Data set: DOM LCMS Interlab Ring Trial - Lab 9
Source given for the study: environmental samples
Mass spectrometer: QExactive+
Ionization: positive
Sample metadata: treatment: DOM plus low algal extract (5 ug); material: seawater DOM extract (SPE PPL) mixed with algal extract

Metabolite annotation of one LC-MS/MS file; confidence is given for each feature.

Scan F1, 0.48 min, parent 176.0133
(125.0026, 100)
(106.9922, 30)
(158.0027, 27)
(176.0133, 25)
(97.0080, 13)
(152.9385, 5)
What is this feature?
No annotation.

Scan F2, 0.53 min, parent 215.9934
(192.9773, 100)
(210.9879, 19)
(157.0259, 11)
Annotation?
Unknown.

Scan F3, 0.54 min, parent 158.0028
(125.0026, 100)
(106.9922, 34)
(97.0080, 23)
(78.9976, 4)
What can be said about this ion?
No annotation.

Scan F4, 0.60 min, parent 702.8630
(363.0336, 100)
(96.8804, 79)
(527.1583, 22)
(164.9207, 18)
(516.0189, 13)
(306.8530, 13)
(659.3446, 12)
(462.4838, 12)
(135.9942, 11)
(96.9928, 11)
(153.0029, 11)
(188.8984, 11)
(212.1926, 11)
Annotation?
No annotation.

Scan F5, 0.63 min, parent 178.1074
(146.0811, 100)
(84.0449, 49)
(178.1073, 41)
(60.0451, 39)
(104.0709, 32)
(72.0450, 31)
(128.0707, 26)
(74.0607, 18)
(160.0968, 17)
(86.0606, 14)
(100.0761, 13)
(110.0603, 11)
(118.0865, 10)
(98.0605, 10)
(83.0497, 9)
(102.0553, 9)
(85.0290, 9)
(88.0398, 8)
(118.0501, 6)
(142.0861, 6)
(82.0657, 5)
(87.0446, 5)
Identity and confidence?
Ion C7H16NO4+, likely [M+H]+ of C7H15NO4; structure open. (p = 0.92).
Fragment ions: 178.1073 precursor | 160.0968 C7H14NO3+ (H2O lost) | 146.0811 C6H12NO3+ (CH4O lost) | 142.0861 C7H12NO2+ (2 H2O lost) | 128.0707 C6H10NO2+ (CH6O2 lost) | 118.0865 C5H12NO2+ (C2H4O2 lost) | 118.0501 C4H8NO3+ (C3H8O lost) | 110.0603 C6H8NO+ (CH8O3 lost) | 104.0709 C4H10NO2+ (C3H6O2 lost) | 102.0553 C4H8NO2+ (C3H8O2 lost) | 100.0761 C5H10NO+ (C2H6O3 lost) | 98.0605 C5H8NO+ (C2H8O3 lost) | 88.0398 C3H6NO2+ (C4H10O2 lost) | 87.0446 C4H7O2+ (C3H9NO2 lost) | 86.0606 C4H8NO+ (C3H8O3 lost) | 85.0290 C4H5O2+ (C3H11NO2 lost) | 84.0449 C4H6NO+ (C3H10O3 lost) | 83.0497 C5H7O+ (C2H9NO3 lost) | 82.0657 C5H8N+ (C2H8O4 lost) | 74.0607 C3H8NO+ (C4H8O3 lost) | 72.0450 C3H6NO+ (C4H10O3 lost) | 60.0451 C2H6NO+ (C5H10O3 lost)

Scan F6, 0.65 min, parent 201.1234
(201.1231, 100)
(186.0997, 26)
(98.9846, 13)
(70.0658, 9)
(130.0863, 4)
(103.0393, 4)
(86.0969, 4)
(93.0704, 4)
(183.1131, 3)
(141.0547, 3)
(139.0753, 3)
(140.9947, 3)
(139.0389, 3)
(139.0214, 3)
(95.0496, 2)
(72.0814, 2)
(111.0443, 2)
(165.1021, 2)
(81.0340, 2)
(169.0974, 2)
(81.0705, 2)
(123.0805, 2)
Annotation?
Composition C9H17N2O3+; not identified further. (p = 0.97).
Fragment ions: 201.1231 precursor | 183.1131 C9H15N2O2+ (H2O lost) | 169.0974 C8H13N2O2+ (CH4O lost) | 165.1021 C9H13N2O+ (2 H2O lost) | 141.0547 C7H9O3+ (C2H8N2 lost) | 139.0753 C8H11O2+ (CH6N2O lost) | 130.0863 C6H12NO2+ (C3H5NO lost) | 123.0805 C8H11O+ (CH6N2O2 lost) | 111.0443 C6H7O2+ (C3H10N2O lost) | 103.0393 C4H7O3+ (C5H10N2 lost) | 95.0496 C6H7O+ (C3H10N2O2 lost) | 93.0704 C7H9+ (C2H8N2O3 lost) | 86.0969 C5H12N+ (C4H5NO3 lost) | 81.0705 C6H9+ (C3H8N2O3 lost) | 81.0340 C5H5O+ (C4H12N2O2 lost) | 72.0814 C4H10N+ (C5H7NO3 lost) | 70.0658 C4H8N+ (C5H9NO3 lost)

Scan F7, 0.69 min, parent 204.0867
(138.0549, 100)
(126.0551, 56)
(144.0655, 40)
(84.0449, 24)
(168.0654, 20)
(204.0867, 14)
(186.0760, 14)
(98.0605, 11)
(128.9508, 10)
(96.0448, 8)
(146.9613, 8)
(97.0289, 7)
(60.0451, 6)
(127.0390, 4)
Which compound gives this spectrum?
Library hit: N-acetylglucosamine; C8H15NO6; [M+H-H2O]+; CC(O)=NC1C(O)OC(CO)C(O)C1O. The spectrum does not separate it from N-Acetyl-D-Mannosamine (CC(=O)NC(C=O)C(O)C(O)C(O)CO).
Fragment ions: 204.0867 precursor | 186.0760 C8H12NO4+ (H2O lost) | 168.0654 C8H10NO3+ (2 H2O lost) | 144.0655 C6H10NO3+ (C2H4O2 lost) | 138.0549 C7H8NO2+ (CH6O3 lost) | 127.0390 C6H7O3+ (C2H7NO2 lost) | 126.0551 C6H8NO2+ (C2H6O3 lost) | 98.0605 C5H8NO+ (C3H6O4 lost) | 97.0289 C5H5O2+ (C3H9NO3 lost) | 96.0448 C5H6NO+ (C3H8O4 lost) | 84.0449 C4H6NO+ (C4H8O4 lost) | 60.0451 C2H6NO+ (C6H8O4 lost)

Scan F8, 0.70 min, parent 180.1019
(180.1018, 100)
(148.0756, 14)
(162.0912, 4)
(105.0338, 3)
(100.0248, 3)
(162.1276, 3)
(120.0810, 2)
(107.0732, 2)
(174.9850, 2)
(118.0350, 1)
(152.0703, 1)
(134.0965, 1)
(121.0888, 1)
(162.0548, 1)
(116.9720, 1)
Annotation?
Ion C10H14NO2+, likely [M+H]+ of C10H13NO2; structure open. (p = 0.96).
Fragment ions: 180.1018 precursor | 162.0912 C10H12NO+ (H2O lost) | 152.0703 C8H10NO2+ (C2H4 lost) | 148.0756 C9H10NO+ (CH4O lost) | 134.0965 C9H12N+ (CH2O2 lost) | 120.0810 C8H10N+ (C2H4O2 lost) | 107.0732 C7H9N+• | 105.0338 C7H5O+ (C3H9NO lost)

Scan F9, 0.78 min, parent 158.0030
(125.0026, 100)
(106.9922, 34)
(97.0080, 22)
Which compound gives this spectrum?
No confident match or formula.

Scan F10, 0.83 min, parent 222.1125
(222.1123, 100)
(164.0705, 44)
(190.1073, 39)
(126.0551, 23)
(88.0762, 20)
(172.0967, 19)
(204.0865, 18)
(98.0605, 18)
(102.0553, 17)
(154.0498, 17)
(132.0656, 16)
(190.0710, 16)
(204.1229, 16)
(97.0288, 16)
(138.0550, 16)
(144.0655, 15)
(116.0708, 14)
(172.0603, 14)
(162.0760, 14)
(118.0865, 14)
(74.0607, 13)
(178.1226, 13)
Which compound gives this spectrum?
Composition C12H16NO3+; not identified further. (p = 0.94).
Possible structures for C12H17NO4 [M+H-H2O]+ (probability): CC(CO)NC(Cc1ccc(O)cc1)C(=O)O (29%) | something else (71%)
Fragment ions: 222.1123 precursor | 178.1226 C11H16NO+ (CO2 lost) | 172.0967 C8H14NO3+ (C4H2 lost) | 164.0705 C9H10NO2+ (C3H6O lost) | 154.0498 C7H8NO3+ (C5H8 lost) | 144.0655 C6H10NO3+ (C6H6 lost) | 138.0550 C7H8NO2+ (C5H8O lost) | 132.0656 C5H10NO3+ (C7H6 lost) | 126.0551 C6H8NO2+ (C6H8O lost) | 118.0865 C5H12NO2+ (C7H4O lost) | 116.0708 C5H10NO2+ (C7H6O lost) | 102.0553 C4H8NO2+ (C8H8O lost) | 98.0605 C5H8NO+ (C7H8O2 lost) | 97.0288 C5H5O2+ (C7H11NO lost) | 88.0762 C4H10NO+ (C8H6O2 lost) | 74.0607 C3H8NO+ (C9H8O2 lost)

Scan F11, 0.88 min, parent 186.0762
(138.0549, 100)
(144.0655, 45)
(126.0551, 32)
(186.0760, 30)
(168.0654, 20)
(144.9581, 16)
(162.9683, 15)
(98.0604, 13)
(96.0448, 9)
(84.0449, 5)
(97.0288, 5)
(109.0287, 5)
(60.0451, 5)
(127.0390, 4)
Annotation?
Composition C8H12NO4+; not identified further. Possibly formed in the source. (p = 1.00).
Fragment ions: 186.0760 precursor | 168.0654 C8H10NO3+ (H2O lost) | 144.0655 C6H10NO3+ (C2H2O lost) | 138.0549 C7H8NO2+ (CH4O2 lost) | 127.0390 C6H7O3+ (C2H5NO lost) | 126.0551 C6H8NO2+ (C2H4O2 lost) | 109.0287 C6H5O2+ (C2H7NO2 lost) | 98.0604 C5H8NO+ (C3H4O3 lost) | 97.0288 C5H5O2+ (C3H7NO2 lost) | 96.0448 C5H6NO+ (C3H6O3 lost) | 84.0449 C4H6NO+ (C4H6O3 lost) | 60.0451 C2H6NO+ (C6H6O3 lost)

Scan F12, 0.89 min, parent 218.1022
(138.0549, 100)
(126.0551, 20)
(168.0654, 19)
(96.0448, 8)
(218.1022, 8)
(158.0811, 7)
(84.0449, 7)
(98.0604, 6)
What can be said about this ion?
Composition C9H16NO5+; not identified further. Possibly formed in the source. (p = 1.00).
Fragment ions: 218.1022 precursor | 168.0654 C8H10NO3+ (CH6O2 lost) | 158.0811 C7H12NO3+ (C2H4O2 lost) | 138.0549 C7H8NO2+ (C2H8O3 lost) | 126.0551 C6H8NO2+ (C3H8O3 lost) | 98.0604 C5H8NO+ (C4H8O4 lost) | 96.0448 C5H6NO+ (C4H10O4 lost) | 84.0449 C4H6NO+ (C5H10O4 lost)

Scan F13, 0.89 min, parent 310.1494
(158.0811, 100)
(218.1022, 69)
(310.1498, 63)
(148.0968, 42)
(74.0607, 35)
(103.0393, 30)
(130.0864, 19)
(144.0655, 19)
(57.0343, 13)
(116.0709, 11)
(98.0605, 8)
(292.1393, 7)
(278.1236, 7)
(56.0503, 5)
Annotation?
Composition C12H24NO8+; not identified further. (p = 0.97).
Fragment ions: 310.1498 precursor | 292.1393 C12H22NO7+ (H2O lost) | 278.1236 C11H20NO7+ (CH4O lost) | 218.1022 C9H16NO5+ (C3H8O3 lost) | 158.0811 C7H12NO3+ (C5H12O5 lost) | 148.0968 C6H14NO3+ (C6H10O5 lost) | 144.0655 C6H10NO3+ (C6H14O5 lost) | 130.0864 C6H12NO2+ (C6H12O6 lost) | 116.0709 C5H10NO2+ (C7H14O6 lost) | 103.0393 C4H7O3+ | 98.0605 C5H8NO+ | 74.0607 C3H8NO+ | 57.0343 C3H5O+ | 56.0503 C3H6N+

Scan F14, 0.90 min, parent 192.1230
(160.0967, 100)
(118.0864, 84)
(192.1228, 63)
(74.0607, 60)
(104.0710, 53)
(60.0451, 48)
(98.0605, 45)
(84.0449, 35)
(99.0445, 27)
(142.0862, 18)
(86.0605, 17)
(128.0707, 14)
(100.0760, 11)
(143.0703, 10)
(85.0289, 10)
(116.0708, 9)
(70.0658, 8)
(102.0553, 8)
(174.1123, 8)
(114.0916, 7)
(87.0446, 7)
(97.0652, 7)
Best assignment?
Composition C8H18NO4+; not identified further. (p = 1.00).
Fragment ions: 192.1228 precursor | 174.1123 C8H16NO3+ (H2O lost) | 160.0967 C7H14NO3+ (CH4O lost) | 143.0703 C7H11O3+ (CH7NO lost) | 142.0862 C7H12NO2+ (CH6O2 lost) | 128.0707 C6H10NO2+ (C2H8O2 lost) | 118.0864 C5H12NO2+ (C3H6O2 lost) | 116.0708 C5H10NO2+ (C3H8O2 lost) | 114.0916 C6H12NO+ (C2H6O3 lost) | 104.0710 C4H10NO2+ (C4H8O2 lost) | 102.0553 C4H8NO2+ (C4H10O2 lost) | 100.0760 C5H10NO+ (C3H8O3 lost) | 99.0445 C5H7O2+ (C3H11NO2 lost) | 98.0605 C5H8NO+ (C3H10O3 lost) | 97.0652 C6H9O+ (C2H9NO3 lost) | 87.0446 C4H7O2+ (C4H11NO2 lost) | 86.0605 C4H8NO+ (C4H10O3 lost) | 85.0289 C4H5O2+ (C4H13NO2 lost) | 84.0449 C4H6NO+ (C4H12O3 lost) | 74.0607 C3H8NO+ (C5H10O3 lost) | 70.0658 C4H8N+ (C4H10O4 lost) | 60.0451 C2H6NO+ (C6H12O3 lost)

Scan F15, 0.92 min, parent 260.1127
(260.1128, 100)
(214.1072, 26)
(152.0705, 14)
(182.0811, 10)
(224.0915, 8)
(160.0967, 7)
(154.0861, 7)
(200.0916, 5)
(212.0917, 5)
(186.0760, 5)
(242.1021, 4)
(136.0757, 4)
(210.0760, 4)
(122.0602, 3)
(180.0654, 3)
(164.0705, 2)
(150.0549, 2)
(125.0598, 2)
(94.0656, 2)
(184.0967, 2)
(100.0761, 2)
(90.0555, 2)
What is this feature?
Ion C11H18NO6+, likely [M+H]+ of C11H17NO6; structure open. (p = 0.97).
Fragment ions: 260.1128 precursor | 242.1021 C11H16NO5+ (H2O lost) | 224.0915 C11H14NO4+ (2 H2O lost) | 214.1072 C10H16NO4+ (CH2O2 lost) | 212.0917 C10H14NO4+ (CH4O2 lost) | 210.0760 C10H12NO4+ (CH6O2 lost) | 200.0916 C9H14NO4+ (C2H4O2 lost) | 186.0760 C8H12NO4+ (C3H6O2 lost) | 184.0967 C9H14NO3+ (C2H4O3 lost) | 182.0811 C9H12NO3+ (C2H6O3 lost) | 180.0654 C9H10NO3+ (C2H8O3 lost) | 164.0705 C9H10NO2+ (C2H8O4 lost) | 160.0967 C7H14NO3+ (C4H4O3 lost) | 154.0861 C8H12NO2+ (C3H6O4 lost) | 152.0705 C8H10NO2+ (C3H8O4 lost) | 150.0549 C8H8NO2+ (C3H10O4 lost) | 136.0757 C8H10NO+ (C3H8O5 lost) | 125.0598 C7H9O2+ (C4H9NO4 lost) | 122.0602 C7H8NO+ (C4H10O5 lost) | 100.0761 C5H10NO+ (C6H8O5 lost) | 94.0656 C6H8N+ (C5H10O6 lost) | 90.0555 C3H8NO2+ (C8H10O4 lost)

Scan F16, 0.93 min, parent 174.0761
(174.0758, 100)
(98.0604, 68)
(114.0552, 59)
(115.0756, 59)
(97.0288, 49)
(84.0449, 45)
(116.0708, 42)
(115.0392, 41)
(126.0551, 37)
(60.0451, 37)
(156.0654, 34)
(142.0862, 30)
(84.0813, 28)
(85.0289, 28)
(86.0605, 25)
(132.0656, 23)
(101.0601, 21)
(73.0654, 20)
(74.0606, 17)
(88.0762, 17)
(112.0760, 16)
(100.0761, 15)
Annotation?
Composition C7H12NO4+; not identified further. (p = 1.00).
Fragment ions: 174.0758 precursor | 156.0654 C7H10NO3+ (H2O lost) | 132.0656 C5H10NO3+ (C2H2O lost) | 126.0551 C6H8NO2+ (CH4O2 lost) | 116.0708 C5H10NO2+ (C2H2O2 lost) | 115.0756 C6H11O2+ (CHNO2 lost) | 115.0392 C5H7O3+ (C2H5NO lost) | 114.0552 C5H8NO2+ (C2H4O2 lost) | 112.0760 C6H10NO+ (CH2O3 lost) | 101.0601 C5H9O2+ (C2H3NO2 lost) | 100.0761 C5H10NO+ (C2H2O3 lost) | 98.0604 C5H8NO+ (C2H4O3 lost) | 97.0288 C5H5O2+ (C2H7NO2 lost) | 88.0762 C4H10NO+ (C3H2O3 lost) | 86.0605 C4H8NO+ (C3H4O3 lost) | 85.0289 C4H5O2+ (C3H7NO2 lost) | 84.0813 C5H10N+ (C2H2O4 lost) | 84.0449 C4H6NO+ (C3H6O3 lost) | 74.0606 C3H8NO+ (C4H4O3 lost) | 73.0654 C4H9O+ (C3H3NO3 lost) | 60.0451 C2H6NO+ (C5H6O3 lost)

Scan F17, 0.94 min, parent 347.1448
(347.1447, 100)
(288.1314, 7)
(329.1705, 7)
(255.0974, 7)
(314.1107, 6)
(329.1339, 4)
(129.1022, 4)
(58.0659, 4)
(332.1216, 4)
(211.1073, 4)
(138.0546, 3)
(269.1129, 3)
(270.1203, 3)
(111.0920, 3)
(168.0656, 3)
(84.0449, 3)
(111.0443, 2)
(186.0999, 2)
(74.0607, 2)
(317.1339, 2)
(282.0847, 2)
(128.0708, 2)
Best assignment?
Ion C14H23N2O8+, likely [M+H]+ of C14H22N2O8; structure open. (p = 0.91).
Fragment ions: 347.1447 precursor | 332.1216 C13H20N2O8+• | 314.1107 C13H18N2O7+• | 288.1314 C12H20N2O6+• | 282.0847 C12H14N2O6+• | 269.1129 C12H17N2O5+ (C2H6O3 lost) | 255.0974 C11H15N2O5+ (C3H8O3 lost) | 211.1073 C10H15N2O3+ (C4H8O5 lost) | 168.0656 C8H10NO3+ (C6H13NO5 lost) | 138.0546 C7H8NO2+ | 129.1022 C6H13N2O+ | 128.0708 C6H10NO2+ | 111.0920 C6H11N2+ | 111.0443 C6H7O2+ | 84.0449 C4H6NO+ | 74.0607 C3H8NO+ | 58.0659 C3H8N+

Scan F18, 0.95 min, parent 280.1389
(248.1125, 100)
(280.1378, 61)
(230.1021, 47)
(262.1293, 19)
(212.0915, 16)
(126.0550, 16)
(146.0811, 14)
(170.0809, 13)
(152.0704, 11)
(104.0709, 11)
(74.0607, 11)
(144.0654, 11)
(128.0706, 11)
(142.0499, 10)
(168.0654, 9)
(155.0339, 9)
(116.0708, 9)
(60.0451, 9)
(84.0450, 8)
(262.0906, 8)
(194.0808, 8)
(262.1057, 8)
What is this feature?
Ion C11H22NO7+, likely [M+H]+ of C11H21NO7; structure open. Class: Organooxygen compounds. (p = 0.94).
Fragment ions: 280.1378 precursor | 262.1293 C11H20NO6+ (H2O lost) | 248.1125 C10H18NO6+ (CH4O lost) | 230.1021 C10H16NO5+ (CH6O2 lost) | 212.0915 C10H14NO4+ (CH8O3 lost) | 194.0808 C10H12NO3+ (CH10O4 lost) | 170.0809 C8H12NO3+ (C3H10O4 lost) | 168.0654 C8H10NO3+ (C3H12O4 lost) | 152.0704 C8H10NO2+ (C3H12O5 lost) | 146.0811 C6H12NO3+ (C5H10O4 lost) | 144.0654 C6H10NO3+ (C5H12O4 lost) | 142.0499 C6H8NO3+ (C5H14O4 lost) | 128.0706 C6H10NO2+ (C5H12O5 lost) | 126.0550 C6H8NO2+ (C5H14O5 lost) | 116.0708 C5H10NO2+ (C6H12O5 lost) | 104.0709 C4H10NO2+ (C7H12O5 lost) | 84.0450 C4H6NO+ (C7H16O6 lost) | 74.0607 C3H8NO+ | 60.0451 C2H6NO+

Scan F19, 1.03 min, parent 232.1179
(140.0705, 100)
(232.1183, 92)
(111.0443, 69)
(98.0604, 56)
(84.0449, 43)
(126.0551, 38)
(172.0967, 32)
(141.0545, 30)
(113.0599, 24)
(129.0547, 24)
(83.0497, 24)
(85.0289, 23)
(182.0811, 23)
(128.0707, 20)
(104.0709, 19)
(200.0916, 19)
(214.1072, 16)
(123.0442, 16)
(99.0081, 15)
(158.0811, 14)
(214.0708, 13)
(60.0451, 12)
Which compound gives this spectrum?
Not annotated.

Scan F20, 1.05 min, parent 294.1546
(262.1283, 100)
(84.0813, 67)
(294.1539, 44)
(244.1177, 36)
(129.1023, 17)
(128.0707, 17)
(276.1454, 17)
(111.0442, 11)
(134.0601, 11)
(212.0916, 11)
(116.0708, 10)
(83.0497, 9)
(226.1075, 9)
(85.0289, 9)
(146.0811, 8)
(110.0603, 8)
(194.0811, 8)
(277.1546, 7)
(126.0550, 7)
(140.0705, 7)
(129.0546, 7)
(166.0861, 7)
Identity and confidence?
Ion C12H24NO7+, likely [M+H]+ of C12H23NO7; structure open. (p = 0.97).
Fragment ions: 294.1539 precursor | 276.1454 C12H22NO6+ (H2O lost) | 262.1283 C11H20NO6+ (CH4O lost) | 244.1177 C11H18NO5+ (CH6O2 lost) | 226.1075 C11H16NO4+ (CH8O3 lost) | 212.0916 C10H14NO4+ (C2H10O3 lost) | 194.0811 C10H12NO3+ (C2H12O4 lost) | 166.0861 C9H12NO2+ (C3H12O5 lost) | 146.0811 C6H12NO3+ (C6H12O4 lost) | 140.0705 C7H10NO2+ (C5H14O5 lost) | 134.0601 C8H8NO+ (C4H16O6 lost) | 129.0546 C6H9O3+ (C6H15NO4 lost) | 128.0707 C6H10NO2+ (C6H14O5 lost) | 126.0550 C6H8NO2+ (C6H16O5 lost) | 116.0708 C5H10NO2+ (C7H14O5 lost) | 111.0442 C6H7O2+ (C6H17NO5 lost) | 110.0603 C6H8NO+ (C6H16O6 lost) | 85.0289 C4H5O2+ | 84.0813 C5H10N+ | 83.0497 C5H7O+

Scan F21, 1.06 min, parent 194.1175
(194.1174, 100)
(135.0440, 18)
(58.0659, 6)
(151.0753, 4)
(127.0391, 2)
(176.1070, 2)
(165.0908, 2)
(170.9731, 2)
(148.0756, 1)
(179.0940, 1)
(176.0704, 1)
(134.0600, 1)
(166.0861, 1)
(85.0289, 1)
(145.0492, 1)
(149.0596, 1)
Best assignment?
Composition C11H16NO2+; not identified further. (p = 1.00).
Possible structures for C11H15NO2 [M+H]+ (probability): 3,4-Methylenedioxy-N-methylamphetamine (MDMA), CNC(C)Cc1ccc2c(c1)OCO2 (27%) | 7-methoxy-2-methyl-3,4-dihydro-1H-isoquinolin-6-ol, COc1cc2c(cc1O)CCN(C)C2 (7%) | n-methylsalsolinol, CC1c2cc(O)c(O)cc2CCN1C (4%) | Corypalline, COc1cc2c(cc1O)CN(C)CC2 (3%) | something else (59%)
Fragment ions: 194.1174 precursor | 176.1070 C11H14NO+ (H2O lost) | 166.0861 C9H12NO2+ (C2H4 lost) | 165.0908 C10H13O2+ (CH3N lost) | 151.0753 C9H11O2+ (C2H5N lost) | 149.0596 C9H9O2+ (C2H7N lost) | 148.0756 C9H10NO+ (C2H6O lost) | 135.0440 C8H7O2+ (C3H9N lost) | 134.0600 C8H8NO+ (C3H8O lost) | 85.0289 C4H5O2+ (C7H11N lost) | 58.0659 C3H8N+ (C8H8O2 lost)

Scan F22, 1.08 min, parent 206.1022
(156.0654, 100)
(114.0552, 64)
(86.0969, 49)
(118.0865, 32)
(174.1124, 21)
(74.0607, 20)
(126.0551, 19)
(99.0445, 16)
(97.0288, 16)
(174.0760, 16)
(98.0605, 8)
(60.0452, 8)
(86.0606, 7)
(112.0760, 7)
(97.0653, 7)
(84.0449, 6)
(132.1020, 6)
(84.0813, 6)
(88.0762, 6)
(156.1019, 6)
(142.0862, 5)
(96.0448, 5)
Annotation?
Composition C8H16NO5+; not identified further. (p = 1.00).
Fragment ions: 174.0760 C7H12NO4+ (CH4O lost) | 156.0654 C7H10NO3+ (CH6O2 lost) | 142.0862 C7H12NO2+ (CH2O2 + H2O lost) | 132.1020 C6H14NO2+ (C2H2O3 lost) | 126.0551 C6H8NO2+ (C2H8O3 lost) | 118.0865 C5H12NO2+ (C3H4O3 lost) | 114.0552 C5H8NO2+ (C3H8O3 lost) | 112.0760 C6H10NO+ (C2H6O4 lost) | 99.0445 C5H7O2+ (C3H9NO3 lost) | 98.0605 C5H8NO+ (C3H8O4 lost) | 97.0653 C6H9O+ (C2H7NO4 lost) | 97.0288 C5H5O2+ (C3H11NO3 lost) | 96.0448 C5H6NO+ (C3H10O4 lost) | 88.0762 C4H10NO+ (C4H6O4 lost) | 86.0969 C5H12N+ (C3H4O5 lost) | 86.0606 C4H8NO+ (C4H8O4 lost) | 84.0813 C5H10N+ (C3H6O5 lost) | 84.0449 C4H6NO+ (C4H10O4 lost) | 74.0607 C3H8NO+ (C5H8O4 lost) | 60.0452 C2H6NO+ (C6H10O4 lost)

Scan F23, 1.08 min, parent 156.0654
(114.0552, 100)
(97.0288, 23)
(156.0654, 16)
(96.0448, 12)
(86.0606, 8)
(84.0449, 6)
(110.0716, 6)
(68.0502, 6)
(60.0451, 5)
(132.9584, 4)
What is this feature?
Composition C7H10NO3+; not identified further. Possibly formed in the source. (p = 0.99).
Fragment ions: 156.0654 precursor | 114.0552 C5H8NO2+ (C2H2O lost) | 97.0288 C5H5O2+ (C2H5NO lost) | 96.0448 C5H6NO+ (C2H4O2 lost) | 86.0606 C4H8NO+ (C3H2O2 lost) | 84.0449 C4H6NO+ (C3H4O2 lost) | 68.0502 C4H6N+ (C3H4O3 lost) | 60.0451 C2H6NO+ (C5H4O2 lost)

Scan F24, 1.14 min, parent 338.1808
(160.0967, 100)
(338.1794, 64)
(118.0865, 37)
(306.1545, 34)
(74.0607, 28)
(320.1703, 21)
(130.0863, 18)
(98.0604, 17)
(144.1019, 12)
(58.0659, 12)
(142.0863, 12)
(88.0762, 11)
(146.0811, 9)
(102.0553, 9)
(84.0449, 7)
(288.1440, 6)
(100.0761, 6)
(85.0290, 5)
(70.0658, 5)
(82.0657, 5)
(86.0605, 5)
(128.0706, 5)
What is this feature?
Unassigned.

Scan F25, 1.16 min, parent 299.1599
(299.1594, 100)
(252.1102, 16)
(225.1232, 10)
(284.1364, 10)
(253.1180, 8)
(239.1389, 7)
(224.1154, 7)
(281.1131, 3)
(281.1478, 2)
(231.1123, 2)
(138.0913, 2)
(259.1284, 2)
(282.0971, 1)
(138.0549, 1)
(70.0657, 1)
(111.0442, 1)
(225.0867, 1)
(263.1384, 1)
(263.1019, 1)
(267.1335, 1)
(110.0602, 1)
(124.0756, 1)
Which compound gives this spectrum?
Ion C14H23N2O5+, likely [M+H]+ of C14H22N2O5; structure open. (p = 0.96).
Fragment ions: 299.1594 precursor | 284.1364 C13H20N2O5+• | 253.1180 C12H17N2O4+ (C2H6O lost) | 252.1102 C12H16N2O4+• | 239.1389 C12H19N2O3+ (C2H4O2 lost) | 225.1232 C11H17N2O3+ (C3H6O2 lost) | 225.0867 C10H13N2O4+ (C4H10O lost) | 224.1154 C11H16N2O3+• | 138.0913 C8H12NO+ (C6H11NO4 lost) | 138.0549 C7H8NO2+ (C7H15NO3 lost) | 124.0756 C7H10NO+ (C7H13NO4 lost) | 111.0442 C6H7O2+ (C8H16N2O3 lost) | 110.0602 C6H8NO+ (C8H15NO4 lost) | 70.0657 C4H8N+
